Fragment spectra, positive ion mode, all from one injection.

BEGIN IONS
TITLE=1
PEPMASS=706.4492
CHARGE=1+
81.0706 5 C6H9+
95.0862 4 C7H11+
97.1018 2 C7H13+
99.0814 3 C6H11O+
121.1017 3 C9H13+
139.1121 3 C9H15O+
151.1126 4 C10H15O+
159.0016 3
173.1186 3 C9H17O3+
184.0735 22 C5H15NO4P+
193.1236 4 C12H17O2+
210.1116 5
211.0945 3
293.2133 9 C18H29O3+
364.2104 5
378.2258 17
380.2063 16
394.2219 21
518.3427 4 C30H49NO4P+ loss of C9H16O4
634.0684 3
688.4377 17 C39H63NO7P+ loss of H2O
706.4492 100 C39H65NO8P+ precursor
END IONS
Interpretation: The ion is best explained as C39H65NO8P+. Retention time: 578 s.

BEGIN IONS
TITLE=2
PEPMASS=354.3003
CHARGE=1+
81.0707 8 C6H9+
83.0865 9 C6H11+
93.0707 3
95.0861 10 C7H11+
97.1019 6 C7H13+
109.1020 7 C8H13+
119.0859 4 C9H11+
121.1017 4 C9H13+
123.1171 4 C9H15+
133.1014 6 C10H13+
135.1170 3
142.1594 10 C9H20N+
147.1170 4 C11H15+
154.1229 5 C9H16NO+
163.1480 3
186.1492 5 C10H20NO2+ loss of C11H20O
245.2265 7 C18H29+ loss of C3H11NO3
263.2372 9 C18H31O+ loss of C3H9NO2
280.2641 25 C18H34NO+ loss of C3H6O2
312.2901 88 C19H38NO2+ loss of C2H2O
322.2742 8 C20H36NO2+ loss of CH4O
354.3006 100 C21H40NO3+ precursor
END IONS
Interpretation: Ion formula C21H40NO3+; adduct and structure open. Retention time: 639 s.

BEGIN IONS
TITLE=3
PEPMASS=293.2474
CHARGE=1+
79.0549 11 C6H7+
81.0706 86 C6H9+
93.0705 18 C7H9+
95.0497 24 C6H7O+ loss of C13H26O
95.0861 100 C7H11+ loss of C12H22O2
107.0859 15 C8H11+ loss of C11H22O2
109.1017 45 C8H13+ loss of C11H20O2
119.0859 11 C9H11+ loss of C10H22O2
121.1014 15 C9H13+ loss of C10H20O2
123.1172 26 C9H15+ loss of C10H18O2
135.1171 14 C10H15+ loss of C9H18O2
137.1327 16 C10H17+ loss of C9H16O2
145.1014 11 C11H13+ loss of C8H20O2
151.1120 47 C10H15O+ loss of C9H18O
159.1171 12 C12H15+ loss of C7H18O2
163.1120 15 C11H15O+ loss of C8H18O
173.1328 13
177.1275 13 C12H17O+ loss of C7H16O
243.2108 11 C18H27+ loss of CH6O2
261.2215 12 C18H29O+ loss of CH4O
275.2007 15
293.2473 20 C19H33O2+ precursor
END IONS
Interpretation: Likely formula C19H32O2 ([M+H]+, ion C19H33O2+). Class: Fatty Acyls. Retention time: 607 s.

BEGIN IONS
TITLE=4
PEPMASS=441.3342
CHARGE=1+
81.0706 16 C6H9+
83.0862 6 C6H11+
93.0705 8 C7H9+
95.0861 18 C7H11+
97.0654 5 C6H9O+
107.0860 10 C8H11+
109.1016 13 C8H13+
121.1015 12 C9H13+
123.1171 8 C9H15+
133.1017 6 C10H13+
135.1170 23 C10H15+
147.1175 6 C11H15+
149.1329 10 C11H17+
161.0964 11 C11H13O+
161.1324 6 C12H17+
165.0912 22 C10H13O2+
173.0968 8 C12H13O+
175.1121 6 C12H15O+
305.2482 20 C20H33O2+ loss of C9H12O
395.3312 19 C28H43O+ loss of CH2O2
423.3250 13 C29H43O2+ loss of H2O
441.3376 100 C29H45O3+ precursor
END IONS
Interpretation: Ion formula C29H45O3+; adduct and structure open. Class: Steroids and steroid derivatives. Retention time: 632 s.

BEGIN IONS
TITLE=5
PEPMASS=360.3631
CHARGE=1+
91.0549 40 C7H7+
268.3000 24 C18H38N+ loss of C7H8
360.3628 100 C25H46N+ precursor
END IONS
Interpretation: Ion formula C25H46N+; adduct and structure open. Class: Benzene and substituted derivatives. Retention time: 624 s.

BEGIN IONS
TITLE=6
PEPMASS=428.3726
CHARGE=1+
81.0706 23 C6H9+
83.0863 8 C6H11+
93.0705 8 C7H9+
95.0861 17 C7H11+
97.1018 9 C7H13+
99.0810 71 C6H11O+
107.0862 7 C8H11+
109.1017 9 C8H13+
119.0858 5 C9H11+
121.1014 14 C9H13+
123.1170 9 C9H15+
135.1169 6 C10H15+
139.1118 7 C9H15O+
141.1273 8 C9H17O+
147.1169 6 C11H15+
149.0963 5 C10H13O+
165.0910 5 C10H13O2+
263.2362 6
361.3106 27 C24H41O2+ loss of CH9NO2
379.3210 43 C24H43O3+ loss of CH7NO
393.3365 100 C25H45O3+ loss of H2O + NH3
411.3476 21 C25H47O4+ loss of NH3
END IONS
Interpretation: Tentative composition C25H50NO4+. Retention time: 648 s.

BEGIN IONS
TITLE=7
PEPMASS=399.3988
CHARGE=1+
81.0706 62 C6H9+
83.0863 23 C6H11+
93.0705 14 C7H9+
95.0862 100 C7H11+
97.1018 23 C7H13+
107.0860 29 C8H11+
109.1017 68 C8H13+
111.1174 15 C8H15+
121.1015 33 C9H13+
123.1172 39 C9H15+
135.1172 49 C10H15+
137.1326 25 C10H17+
149.1327 58 C11H17+
151.1483 15 C11H19+
163.1484 39 C12H19+
165.1643 11 C12H21+
177.1640 19 C13H21+
189.1634 17 C14H21+
191.1797 16 C14H23+
203.1797 23 C15H23+ loss of C14H28
217.1954 13 C16H25+ loss of C13H26
399.3992 66 C29H51+ precursor
END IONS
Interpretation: Ion formula C29H51+; adduct and structure open. Class: Steroids and steroid derivatives. Retention time: 651 s.

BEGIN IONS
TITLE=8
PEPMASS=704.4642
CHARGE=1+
81.0707 5 C6H9+
86.0972 9 C5H12N+
95.0864 4 C7H11+
97.1021 3
99.0814 2
109.1021 4 C8H13+
121.1019 2
125.0007 5 C2H6O4P+
151.1127 3
163.1124 2
173.1187 2
184.0737 95 C5H15NO4P+
185.0772 14
193.1237 5 C12H17O2+
277.2185 3
293.2124 3
362.2309 12
365.2323 3
378.2277 5
563.5055 6
686.4557 8 C40H65NO6P+ loss of H2O
704.4713 100 C40H67NO7P+ precursor
END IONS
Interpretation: [M+H]+ of PC O-32:8, C40H66NO7P (rule-based lipid annotation). Retention time: 624 s.

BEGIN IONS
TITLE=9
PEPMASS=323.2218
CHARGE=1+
79.0549 4
81.0705 4
83.0862 2
93.0704 4 C7H9+
97.1017 4
99.0810 8 C6H11O+
107.0860 10 C8H11+
109.1017 6 C8H13+
125.0964 9 C8H13O+ loss of C11H18O3
135.0807 8 C9H11O+ loss of C10H20O3
151.1120 5 C10H15O+ loss of C9H16O3
153.0913 5 C9H13O2+ loss of C10H18O2
165.0912 29 C10H13O2+ loss of C9H18O2
171.1019 10 C9H15O3+ loss of C10H16O
177.1276 4 C12H17O+ loss of C7H14O3
179.1068 4
193.1226 100 C12H17O2+ loss of C7H14O2
203.1277 6 C10H19O4+ loss of C9H12
245.1902 10 C17H25O+ loss of C2H6O3
263.2007 5 C17H27O2+ loss of C2H4O2
273.1854 4
291.1958 42 C18H27O3+ loss of CH4O
END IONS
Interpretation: Ion formula C19H31O4+; adduct and structure open. Retention time: 604 s.

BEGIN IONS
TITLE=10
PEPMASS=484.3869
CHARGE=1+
83.0865 4
85.1018 26 C6H13+
87.0452 5 C4H7O2+
89.0604 100 C4H9O2+
95.0864 5 C7H11+
97.1022 3
99.1174 3
109.1020 3
117.0916 6 C6H13O2+
121.1016 2
133.0862 56 C6H13O3+
135.1017 2
141.1643 4 C10H21+
177.1125 19 C8H17O4+
185.1913 3
229.2172 6 C14H29O2+
273.2433 4
277.2168 2
283.1773 3
327.2017 11 C14H31O8+ loss of C10H23N
466.3183 2
467.3575 19 C24H51O8+ loss of NH3
END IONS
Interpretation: Likely formula C24H50O8 ([M+NH4]+, ion C24H54NO8+). Class: Organooxygen compounds. Retention time: 568 s.
Possible structures for C24H50O8 [M+NH4]+ (probability): CCCCCCCCCCOCCOCCOCCOCCOCCOCCOCCO (50%) | none of these (50%)

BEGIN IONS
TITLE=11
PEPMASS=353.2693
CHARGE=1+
79.0549 18 C6H7+
81.0706 71 C6H9+
83.0862 25 C6H11+
93.0705 32 C7H9+
95.0861 67 C7H11+
97.0654 12 C6H9O+
97.1017 15 C7H13+
99.0810 14 C6H11O+
107.0861 28 C8H11+
109.1016 41 C8H13+
121.1015 32 C9H13+
123.1171 20 C9H15+
135.1170 32 C10H15+
149.1329 15 C11H17+
153.1276 45 C10H17O+
169.1223 20 C10H17O2+ loss of C11H20O2
169.1588 29 C11H21O+ loss of C10H16O3
183.1382 61 C11H19O2+ loss of C10H18O2
251.2371 45 C17H31O+ loss of C4H6O3
261.2216 22 C18H29O+ loss of C3H8O3
279.2322 46 C18H31O2+ loss of C3H6O2
353.2679 100 C21H37O4+ precursor
END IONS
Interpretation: Ion formula C21H37O4+; adduct and structure open. Retention time: 573 s.

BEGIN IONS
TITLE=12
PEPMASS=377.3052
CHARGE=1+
79.0548 10 C6H7+
81.0705 16 C6H9+
83.0862 9 C6H11+
93.0704 9 C7H9+
95.0860 20 C7H11+
97.1020 15 C7H13+
99.0811 17 C6H11O+
105.0706 12 C8H9+
107.0860 10 C8H11+
109.0653 10 C7H9O+
109.1015 12 C8H13+
119.0859 13 C9H11+
125.0966 13 C8H13O+
133.1014 12 C10H13+
145.1014 9 C11H13+
147.1171 12 C11H15+
161.1327 11 C12H17+
165.1277 13 C11H17O+
261.2217 24 C18H29O+ loss of C6H12O2
293.2106 25 C18H29O3+ loss of C6H12
359.2948 88 C24H39O2+ loss of H2O
377.3052 100 C24H41O3+ precursor
END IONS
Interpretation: Ion formula C24H41O3+; adduct and structure open. Retention time: 599 s.

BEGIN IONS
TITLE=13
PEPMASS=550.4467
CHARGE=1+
81.0706 20 C6H9+
83.0862 13 C6H11+
95.0860 18 C7H11+
97.1018 8 C7H13+
109.1018 17 C8H13+
111.1174 6 C8H15+
121.1015 5 C9H13+
123.1172 7 C9H15+
149.0962 5 C10H13O+
165.0912 11 C10H13O2+
177.0910 13 C11H13O2+
191.1065 5 C12H15O2+
203.1064 20 C13H15O2+
207.1019 50 C12H15O3+
219.1022 13 C13H15O3+
231.1380 12 C15H19O2+
245.1173 96 C15H17O3+
247.1337 22 C15H19O3+
273.1488 7 C17H21O3+
427.3559 27
469.3679 100 C31H49O3+ loss of C2H11NO2
487.3795 17 C31H51O4+ loss of C2H9NO
END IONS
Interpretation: Likely formula C33H56O5 ([M+NH4]+, ion C33H60NO5+). Retention time: 657 s.

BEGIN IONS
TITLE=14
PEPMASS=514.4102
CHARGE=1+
81.0706 18 C6H9+
83.0861 13 C6H11+
93.0707 8 C7H9+
95.0861 17 C7H11+
97.1017 21 C7H13+
107.0861 11 C8H11+
109.1017 13 C8H13+
119.0862 8 C9H11+
121.1015 9 C9H13+
123.1172 8 C9H15+
125.0965 22 C8H13O+
133.1015 12 C10H13+
147.1171 9 C11H15+
149.1326 7 C11H17+
153.0918 6 C9H13O2+
161.1326 7 C12H17+
175.1479 8 C13H19+
185.1177 9 C10H17O3+
203.1280 100 C10H19O4+
245.2267 37 C18H29+
263.2371 32 C18H31O+
295.2630 7 C19H35O2+
END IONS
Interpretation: Likely formula C29H52O6 ([M+NH4]+, ion C29H56NO6+). Class: Fatty Acyls. Retention time: 661 s.

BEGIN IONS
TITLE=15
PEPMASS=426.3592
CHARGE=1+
79.0550 8 C6H7+
81.0706 29 C6H9+
83.0863 10 C6H11+
93.0705 13 C7H9+
95.0862 32 C7H11+
97.1017 11 C7H13+
99.0810 95 C6H11O+
107.0860 14 C8H11+
109.1017 16 C8H13+
121.1016 21 C9H13+
125.0964 13 C8H13O+
131.0860 9 C10H11+
133.1013 8 C10H13+
139.1119 9 C9H15O+
149.0963 8 C10H13O+
165.1275 24 C11H17O+
221.1899 9 C15H25O+
261.2220 11
359.2946 20 C24H39O2+ loss of CH9NO2
377.3053 26 C24H41O3+ loss of CH7NO
391.3210 100 C25H43O3+ loss of H2O + NH3
409.3314 18 C25H45O4+ loss of NH3
END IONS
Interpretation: Precursor ion composition C25H48NO4+; no structure assigned. Retention time: 642 s.

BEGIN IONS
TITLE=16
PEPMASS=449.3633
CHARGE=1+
81.0707 17 C6H9+
83.0863 12 C6H11+
85.1019 11 C6H13+
95.0861 22 C7H11+
97.1019 15 C7H13+
99.0446 21 C5H7O2+
109.0653 9 C7H9O+
109.1016 13 C8H13+
111.1175 9 C8H15+
113.0603 13 C6H9O2+
121.1014 7 C9H13+
125.0600 28 C7H9O2+
135.1172 7 C10H15+
163.0755 20 C10H11O2+
301.2884 10 C22H37+ loss of C6H12O4
318.7927 7
319.3002 9 C22H39O+ loss of C6H10O3
389.3442 12 C26H45O2+ loss of C2H4O2
403.3575 100 C27H47O2+ loss of CH2O2
413.3409 14 C28H45O2+ loss of 2 H2O
431.3521 61 C28H47O3+ loss of H2O
449.3625 60 C28H49O4+ precursor
END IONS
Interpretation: Ion formula C28H49O4+; adduct and structure open. Retention time: 658 s.

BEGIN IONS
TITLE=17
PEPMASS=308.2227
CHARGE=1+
79.0549 3
80.0501 5 C5H6N+
97.1018 4 C7H13+
99.0810 10 C6H11O+
107.0861 7 C8H11+
125.0966 6 C8H13O+ loss of C10H17NO2
135.0808 4
138.1279 5 C9H16N+ loss of C9H14O3
153.0912 3
164.1073 30 C10H14NO+ loss of C8H16O2
189.1124 4
192.1385 100 C12H18NO+ loss of C6H12O2
210.1496 2
262.2170 5 C17H28NO+ loss of CH2O2
290.2117 47 C18H28NO2+ loss of H2O
308.2224 16 C18H30NO3+ precursor
END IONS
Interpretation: Likely formula C18H29NO3 ([M+H]+, ion C18H30NO3+). Retention time: 559 s.
Possible structures for C18H29NO3 [M+H]+ (probability): CCCCCc1ccc(C(=O)CCCCCCCC(=O)O)[nH]1 (in silico) (18%) | none of these (82%)

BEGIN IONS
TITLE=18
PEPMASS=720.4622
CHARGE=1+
81.0706 3 C6H9+
83.0864 3 C6H11+
95.0865 3 C7H11+
97.1016 3 C7H13+
99.0814 2 C6H11O+
105.0701 3 C8H9+
109.1018 3 C8H13+
125.0969 4 C8H13O+
171.8848 2
184.0735 18 C5H15NO4P+
185.9180 2
277.2163 5 C18H29O2+
293.2096 3
307.2263 3 C19H31O3+
347.2182 3
365.2318 3 C21H33O5+
378.2249 6 C28H28N+
394.2198 17 C28H28NO+
518.3497 3
583.0206 2
702.4432 5
720.4655 100 C40H67NO8P+ precursor
END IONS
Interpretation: Lipid: PC 32:7 (C40H66NO8P, [M+H]+). Only the total of carbons and double bonds is known. Retention time: 611 s.

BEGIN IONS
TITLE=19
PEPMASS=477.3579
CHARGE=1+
81.0705 6 C6H9+
89.0604 2
93.0705 2
95.0861 5 C7H11+
105.0706 2
107.0861 5 C8H11+
109.1018 5 C8H13+
121.1016 2
135.0807 8 C9H11O+
151.0759 3
163.0755 21 C10H11O2+
165.0912 100 C10H13O2+
191.1074 2
197.1159 2
205.1226 4
413.3401 5
441.3344 4
459.3470 24 C29H47O4+ loss of H2O
477.3564 94 C29H49O5+ precursor
END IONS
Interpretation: Ion formula C29H49O5+; adduct and structure open. Class: Prenol lipids. Retention time: 635 s.

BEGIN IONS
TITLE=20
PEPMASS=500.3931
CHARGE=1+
81.0706 44 C6H9+
83.0862 43 C6H11+
93.0705 21 C7H9+
95.0862 47 C7H11+
97.1017 58 C7H13+
107.0861 21 C8H11+
109.1017 37 C8H13+
111.1172 16 C8H15+
121.1014 23 C9H13+
123.1171 18 C9H15+
125.0964 60 C8H13O+
133.1014 24 C10H13+
147.1172 21 C11H15+
153.0915 16 C9H13O2+
161.1327 22 C12H17+
171.1019 25 C9H15O3+
175.1486 20 C13H19+
189.1123 91 C9H17O4+
203.1279 100 C10H19O4+
245.2264 66 C18H29+
263.2372 69 C18H31O+
482.3312 29
END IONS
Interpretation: Likely formula C28H50O6 ([M+NH4]+, ion C28H54NO6+). Retention time: 644 s.

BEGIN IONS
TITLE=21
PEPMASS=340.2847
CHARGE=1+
81.0705 7 C6H9+
83.0862 9 C6H11+
95.0861 8 C7H11+
97.1017 8 C7H13+
109.1016 6 C8H13+
111.1172 4 C8H15+
119.0858 2
123.1171 3 C9H15+
128.1436 3 C8H18N+
133.1014 4 C10H13+
137.0962 3
142.1591 10 C9H20N+ loss of C11H18O3
147.1169 4 C11H15+ loss of C9H23NO3
154.1227 4 C9H16NO+ loss of C11H22O2
161.1326 3
172.1333 4 C9H18NO2+ loss of C11H20O
245.2265 5 C18H29+ loss of C2H9NO3
263.2369 8 C18H31O+ loss of C2H7NO2
280.2636 34 C18H34NO+ loss of C2H4O2
298.2742 73 C18H36NO2+ loss of C2H2O
322.2742 7 C20H36NO2+ loss of H2O
340.2847 100 C20H38NO3+ precursor
END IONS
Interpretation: Ion formula C20H38NO3+; adduct and structure open. Retention time: 609 s.

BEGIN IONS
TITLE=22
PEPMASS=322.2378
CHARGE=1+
79.0549 6 C6H7+
80.0500 3
81.0705 4 C6H9+
83.0861 4 C6H11+
93.0704 5 C7H9+
97.1017 20 C7H13+
99.0809 32 C6H11O+
107.0860 18 C8H11+
109.1016 4
125.0964 39 C8H13O+ loss of C11H19NO2
135.0806 16 C9H11O+ loss of C10H21NO2
138.1278 10 C9H16N+ loss of C10H16O3
153.0910 11 C9H13O2+ loss of C10H19NO
157.1222 3
164.1071 52 C10H14NO+ loss of C9H18O2
176.1436 3
192.1384 100 C12H18NO+ loss of C7H14O2
203.1280 29
224.1646 9 C13H22NO2+ loss of C6H10O
262.2166 9 C17H28NO+ loss of C2H4O2
290.2114 85 C18H28NO2+ loss of CH4O
322.2378 56 C19H32NO3+ precursor
END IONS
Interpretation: Likely formula C19H31NO3 ([M+H]+, ion C19H32NO3+). Class: Organooxygen compounds. Retention time: 599 s.

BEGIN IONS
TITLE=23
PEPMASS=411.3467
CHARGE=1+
81.0707 21 C6H9+
83.0862 14 C6H11+
93.0704 6 C7H9+
95.0861 21 C7H11+
97.1018 10 C7H13+
99.0810 58 C6H11O+
107.0857 12 C8H11+
109.1013 13 C8H13+
121.1017 11 C9H13+
123.1173 6 C9H15+
125.0964 8 C8H13O+
135.0805 5 C9H11O+
135.1168 5 C10H15+
137.1326 6 C10H17+
153.0551 5 C8H9O3+
155.1430 5 C10H19O+
161.1327 8 C12H17+
263.2371 7 C18H31O+ loss of C7H16O3
361.3104 34 C24H41O2+ loss of CH6O2
379.3212 46 C24H43O3+ loss of CH4O
393.3365 100 C25H45O3+ loss of H2O
411.3490 13 C25H47O4+ precursor
END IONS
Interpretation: Ion formula C25H47O4+; adduct and structure open. Retention time: 648 s.

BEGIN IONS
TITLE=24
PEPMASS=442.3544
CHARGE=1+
81.0705 10 C6H9+
83.0863 7 C6H11+
85.0291 67 C4H5O2+
95.0862 11 C7H11+
97.1020 6 C7H13+
99.0812 3 C6H11O+
107.0861 3 C8H11+
109.1019 10 C8H13+
111.1169 4 C8H15+
119.0857 3
121.1017 3 C9H13+
123.1173 4 C9H15+
133.1020 3 C10H13+
137.0963 4 C9H13O+
144.1024 6 C7H14NO2+
155.1435 6 C10H19O+
245.2272 3
263.2373 4 C18H31O+ loss of C7H17NO4
299.2582 3 C18H35O3+ loss of C7H13NO2
355.1604 4
389.2700 2
442.3533 100 C25H48NO5+ precursor
END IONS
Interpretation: Fragments are those of a acylcarnitine. Mass fits CAR 18:1;O, C25H47NO5, as [M+H]+. The places of the oxygens and of any double bond are not determined. Retention time: 550 s.

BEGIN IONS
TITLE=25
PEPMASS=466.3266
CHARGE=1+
81.0705 3
83.0861 2
84.0816 7 C5H10N+
93.0703 2
95.0861 5 C7H11+
97.1016 3 C7H13+
98.0971 2
98.9846 4 H4O4P+
107.0858 2
109.1016 3
125.0964 3
133.1013 2
155.0108 7 C3H8O5P+
294.3157 100 C20H40N+ loss of C3H9O6P
312.3261 50 C20H42NO+ loss of C3H7O5P
350.2346 7
392.2943 6 C20H43NO4P+ loss of C3H6O2
448.3168 22
466.3253 65
END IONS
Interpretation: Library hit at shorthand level: LPE O-18:1 | C23H48NO6P | [M+H]+. Belongs to ether lysophosphatidylethanolamine. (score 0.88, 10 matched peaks). Retention time: 598 s.

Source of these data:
Organism: Mus musculus
Instrument: Q Exactive
Method: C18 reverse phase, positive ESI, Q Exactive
Extract: methanol-water (4:1)
Health: healthy
Material: feces
Study: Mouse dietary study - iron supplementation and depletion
